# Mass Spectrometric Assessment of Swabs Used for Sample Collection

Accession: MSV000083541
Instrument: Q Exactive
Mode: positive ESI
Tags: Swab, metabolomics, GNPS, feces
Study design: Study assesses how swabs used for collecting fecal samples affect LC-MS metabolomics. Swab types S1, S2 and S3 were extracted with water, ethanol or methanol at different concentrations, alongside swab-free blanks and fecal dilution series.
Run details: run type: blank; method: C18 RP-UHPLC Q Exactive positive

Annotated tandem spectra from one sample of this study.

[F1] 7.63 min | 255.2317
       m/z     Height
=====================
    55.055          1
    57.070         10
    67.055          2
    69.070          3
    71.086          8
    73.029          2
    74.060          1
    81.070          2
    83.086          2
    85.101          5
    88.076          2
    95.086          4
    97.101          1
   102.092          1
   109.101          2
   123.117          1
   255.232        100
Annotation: The ion is C16H31O2+. Class: Fatty Acyls.
Candidates for C16H32O3 [M+H-H2O]+, with the chance of each: 0.34 2-hydroxyethyl tetradecanoate, CCCCCCCCCCCCCC(=O)OCCO; 0.66 none of these
Assigned peaks: 255.232 precursor; 123.117 C9H15+ (loss of C7H16O2); 109.101 C8H13+ (loss of C8H18O2); 97.101 C7H13+ (loss of C9H18O2); 95.086 C7H11+ (loss of C9H20O2); 85.101 C6H13+ (loss of C10H18O2); 83.086 C6H11+ (loss of C10H20O2); 81.070 C6H9+ (loss of C10H22O2); 73.029 C3H5O2+ (loss of C13H26); 71.086 C5H11+ (loss of C11H20O2); 69.070 C5H9+ (loss of C11H22O2); 67.055 C5H7+ (loss of C11H24O2); 57.070 C4H9+ (loss of C12H22O2); 55.055 C4H7+

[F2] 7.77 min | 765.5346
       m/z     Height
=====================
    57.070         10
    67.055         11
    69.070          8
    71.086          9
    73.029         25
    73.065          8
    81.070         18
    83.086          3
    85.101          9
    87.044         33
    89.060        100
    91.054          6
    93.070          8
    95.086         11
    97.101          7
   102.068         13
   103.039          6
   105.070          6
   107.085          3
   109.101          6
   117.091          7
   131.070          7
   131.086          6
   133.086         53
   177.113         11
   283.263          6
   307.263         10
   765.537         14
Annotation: Likely formula C38H78O13 ([M+Na]+, ion C38H78NaO13+). Class: Organooxygen compounds. Another ion of the same compound would help confirm this.
Assigned peaks: 765.537 precursor; 283.263 C18H35O2+; 131.086 C10H11+; 131.070 C6H11O3+; 117.091 C6H13O2+; 109.101 C8H13+; 105.070 C8H9+; 103.039 C4H7O3+; 97.101 C7H13+; 95.086 C7H11+; 93.070 C7H9+; 91.054 C7H7+; 89.060 C4H9O2+; 87.044 C4H7O2+; 85.101 C6H13+; 81.070 C6H9+; 73.065 C4H9O+; 73.029 C3H5O2+; 71.086 C5H11+; 69.070 C5H9+; 67.055 C5H7+; 57.070 C4H9+

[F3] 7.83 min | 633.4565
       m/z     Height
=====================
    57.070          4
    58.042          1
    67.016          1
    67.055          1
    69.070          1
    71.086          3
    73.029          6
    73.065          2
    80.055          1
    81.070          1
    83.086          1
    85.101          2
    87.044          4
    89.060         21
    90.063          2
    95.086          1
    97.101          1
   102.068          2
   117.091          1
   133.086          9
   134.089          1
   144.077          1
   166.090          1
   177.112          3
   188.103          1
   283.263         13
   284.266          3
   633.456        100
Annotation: Likely formula C32H66O10 ([M+Na]+, ion C32H66NaO10+). Class: Organooxygen compounds. Another ion of the same compound would help confirm this.
Assigned peaks: 633.456 precursor; 283.263 C18H35O2+; 117.091 C6H13O2+; 97.101 C7H13+; 95.086 C7H11+; 89.060 C4H9O2+; 87.044 C4H7O2+; 85.101 C6H13+; 83.086 C6H11+; 81.070 C6H9+; 73.065 C4H9O+; 73.029 C3H5O2+; 71.086 C5H11+; 69.070 C5H9+; 67.055 C5H7+; 67.016 C2H4NaO+; 57.070 C4H9+

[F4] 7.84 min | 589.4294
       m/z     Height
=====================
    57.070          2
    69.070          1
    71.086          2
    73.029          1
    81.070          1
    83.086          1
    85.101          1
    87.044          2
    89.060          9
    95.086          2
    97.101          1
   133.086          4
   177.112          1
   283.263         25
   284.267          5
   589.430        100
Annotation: Likely formula C30H62O9 ([M+Na]+, ion C30H62NaO9+). Class: Organooxygen compounds. Another ion of the same compound would help confirm this.
Assigned peaks: 589.430 precursor; 283.263 C18H35O2+; 95.086 C7H11+; 89.060 C4H9O2+; 87.044 C4H7O2+; 85.101 C6H13+; 81.070 C6H9+; 73.029 C3H5O2+; 71.086 C5H11+; 69.070 C5H9+; 57.070 C4H9+

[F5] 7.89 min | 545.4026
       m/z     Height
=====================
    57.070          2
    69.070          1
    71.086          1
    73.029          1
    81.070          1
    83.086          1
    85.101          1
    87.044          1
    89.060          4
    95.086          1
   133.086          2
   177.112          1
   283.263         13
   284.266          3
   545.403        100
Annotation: Likely formula C28H58O8 ([M+Na]+, ion C28H58NaO8+). Class: Organooxygen compounds. Another ion of the same compound would help confirm this.
Assigned peaks: 545.403 precursor; 283.263 C18H35O2+; 95.086 C7H11+; 87.044 C4H7O2+; 85.101 C6H13+; 83.086 C6H11+; 81.070 C6H9+; 73.029 C3H5O2+; 71.086 C5H11+; 69.070 C5H9+; 57.070 C4H9+

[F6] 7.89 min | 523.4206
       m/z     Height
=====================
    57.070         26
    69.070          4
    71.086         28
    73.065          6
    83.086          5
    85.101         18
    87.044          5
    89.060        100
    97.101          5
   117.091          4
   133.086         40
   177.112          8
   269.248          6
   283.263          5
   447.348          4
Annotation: Likely formula C28H58O8 ([M+H]+, ion C28H59O8+). Class: Organooxygen compounds.
Candidates for C28H58O8 [M+H]+, with the chance of each: 0.48 CCCCCCCCCCCCCCOCCOCCOCCOCCOCCOCCOCCO; 0.03 CCCCCCCCCCCC(C)COCCOCCOCCOCCOCCOCCOCCO (in silico); 0.49 none of these
Assigned peaks: 283.263 C18H35O2+; 269.248 C17H33O2+; 97.101 C7H13+; 87.044 C4H7O2+; 85.101 C6H13+; 83.086 C6H11+; 73.065 C4H9O+; 71.086 C5H11+; 69.070 C5H9+; 57.070 C4H9+

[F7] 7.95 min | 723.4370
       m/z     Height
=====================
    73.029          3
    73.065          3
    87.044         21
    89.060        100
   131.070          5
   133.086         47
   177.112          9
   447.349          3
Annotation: [M+H]+ of C32H66O17: HO-PEG16-OH, OCCOCCOCCOCCOCCOCCOCCOCCOCCOCCOCCOCCOCCOCCOCCOCCO, or an isomer much like it. Class: Organooxygen compounds.
Candidates for C32H66O17 [M+H]+, with the chance of each: 0.47 HO-PEG16-OH, OCCOCCOCCOCCOCCOCCOCCOCCOCCOCCOCCOCCOCCOCCOCCOCCO; 0.53 none of these
Assigned peaks: 131.070 C6H11O3+; 89.060 C4H9O2+; 87.044 C4H7O2+

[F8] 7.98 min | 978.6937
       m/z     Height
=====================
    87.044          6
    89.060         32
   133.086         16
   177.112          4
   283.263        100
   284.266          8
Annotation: Likely formula C48H96O18 ([M+NH4]+, ion C48H100NO18+).
Candidates for C48H96O18 [M+NH4]+, with the chance of each: 0.22 CCCCCCCCCCCCCCCC(=O)OCCOCCOCCOCCOCCOCCOCCOCCOCCOCCOCCOCCOCCOCCOCCOCCO (in silico); 0.78 none of these
Assigned peaks: 283.263 C18H35O2+; 89.060 C4H9O2+; 87.044 C4H7O2+

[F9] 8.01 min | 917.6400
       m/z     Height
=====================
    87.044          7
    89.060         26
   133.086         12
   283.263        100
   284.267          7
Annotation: The ion is C46H93O17+. Another ion of the same compound would help confirm this.
Assigned peaks: 283.263 C18H35O2+; 89.060 C4H9O2+; 87.044 C4H7O2+

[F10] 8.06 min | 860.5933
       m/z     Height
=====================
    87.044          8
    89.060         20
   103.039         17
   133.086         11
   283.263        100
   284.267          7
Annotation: Likely formula C42H82O16 ([M+NH4]+, ion C42H86NO16+). Class: Carboxylic acids and derivatives.
Candidates for C42H82O16 [M+NH4]+, with the chance of each: 0.30 CCCCCCCCCCCCCCCC(=O)OCCOCCOCCOCCOCCOCCOCCOCCOCCOCCOCCOCCOCC(=O)O; 0.70 none of these
Assigned peaks: 283.263 C18H35O2+; 103.039 C4H7O3+; 89.060 C4H9O2+; 87.044 C4H7O2+

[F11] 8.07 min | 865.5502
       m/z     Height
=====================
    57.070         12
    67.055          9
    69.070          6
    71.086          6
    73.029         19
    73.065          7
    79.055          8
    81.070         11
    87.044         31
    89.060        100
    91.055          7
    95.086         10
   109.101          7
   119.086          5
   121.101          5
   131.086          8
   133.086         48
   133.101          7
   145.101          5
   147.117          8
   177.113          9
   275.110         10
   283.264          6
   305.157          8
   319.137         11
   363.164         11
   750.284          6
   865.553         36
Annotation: Likely formula C42H82O16 ([M+Na]+, ion C42H82NaO16+). Class: Carboxylic acids and derivatives. Another ion of the same compound would help confirm this.
Assigned peaks: 865.553 precursor; 305.157 C12H26NaO7+; 283.264 C18H35O2+; 275.110 C10H20NaO7+; 147.117 C11H15+; 145.101 C11H13+; 131.086 C10H11+; 121.101 C9H13+; 119.086 C9H11+; 109.101 C8H13+; 95.086 C7H11+; 91.055 C7H7+; 89.060 C4H9O2+; 87.044 C4H7O2+; 81.070 C6H9+; 79.055 C6H7+; 73.065 C4H9O+; 73.029 C3H5O2+; 71.086 C5H11+; 69.070 C5H9+; 67.055 C5H7+; 57.070 C4H9+

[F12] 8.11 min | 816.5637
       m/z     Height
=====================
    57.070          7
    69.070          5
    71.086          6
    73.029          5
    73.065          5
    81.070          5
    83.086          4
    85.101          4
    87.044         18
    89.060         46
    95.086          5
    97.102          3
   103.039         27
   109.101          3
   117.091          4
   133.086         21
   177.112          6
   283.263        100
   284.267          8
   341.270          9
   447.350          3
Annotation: Likely formula C40H78O15 ([M+NH4]+, ion C40H82NO15+).
Candidates for C40H78O15 [M+NH4]+, with the chance of each: 0.49 CCCCCCCCCCCCCCCC(=O)OCCOCCOCCOCCOCCOCCOCCOCCOCCOCCOCCOCC(=O)O; 0.51 none of these
Assigned peaks: 341.270 C20H37O4+; 283.263 C18H35O2+; 103.039 C4H7O3+; 95.086 C7H11+; 89.060 C4H9O2+; 87.044 C4H7O2+; 85.101 C6H13+; 83.086 C6H11+; 81.070 C6H9+; 73.065 C4H9O+; 73.029 C3H5O2+; 71.086 C5H11+; 69.070 C5H9+; 57.070 C4H9+
